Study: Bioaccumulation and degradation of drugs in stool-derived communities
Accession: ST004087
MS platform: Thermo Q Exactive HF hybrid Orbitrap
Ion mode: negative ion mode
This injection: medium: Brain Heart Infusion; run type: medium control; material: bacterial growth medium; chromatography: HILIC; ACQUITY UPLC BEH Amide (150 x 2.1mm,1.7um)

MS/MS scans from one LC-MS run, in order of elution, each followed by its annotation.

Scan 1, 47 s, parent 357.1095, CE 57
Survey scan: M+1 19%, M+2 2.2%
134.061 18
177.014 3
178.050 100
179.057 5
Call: Composition C18H17N2O6-; not identified further. (p = 0.98).
Fragment ions: 134.061 = C8H8NO-; 178.050 = C9H8NO3-

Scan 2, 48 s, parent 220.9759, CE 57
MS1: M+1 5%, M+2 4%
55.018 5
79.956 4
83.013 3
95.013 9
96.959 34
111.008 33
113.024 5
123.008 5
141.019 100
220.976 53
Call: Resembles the [M-H]- spectrum of 3-Hydroxy-2-methyl-4-pyrone sulfate (Cc1occc(=O)c1OS(=O)(=O)O, m/z 204.9812); the precursor differs by +O. Ion C6H5O7S-, neutral C6H6O7S. Treat the relationship as a lead only.
Fragment ions: 95.013 = C5H3O2-; 96.959 = HO4S-; 111.008 = C5H3O3-; 113.024 = C5H5O3-; 141.019 = C6H5O4- (loss of SO3); 220.976 = precursor

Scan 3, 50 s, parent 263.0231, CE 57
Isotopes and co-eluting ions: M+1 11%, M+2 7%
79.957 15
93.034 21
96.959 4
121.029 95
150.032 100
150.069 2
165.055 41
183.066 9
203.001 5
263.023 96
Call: C9H11O7S-; most likely C9H12O7S as [M-H]-. No structure assigned. (p = 0.93).
Fragment ions: 93.034 = C6H5O-; 121.029 = C7H5O2-; 165.055 = C9H9O3- (loss of H2O4S); 183.066 = C9H11O4- (loss of SO3); 203.001 = C7H7O5S- (loss of C2H4O2); 263.023 = precursor
Chance of each structure for C9H12O7S [M-H]-: 16% COc1cc(C(O)COS(=O)(=O)O)ccc1O (in silico); 12% 3-methoxy-4-hydroxyphenylglycol sulfate, COc1cc(C(CO)OS(=O)(=O)O)ccc1O; 11% COc1cc(C(O)CO)ccc1OS(=O)(=O)O; 61% none of these
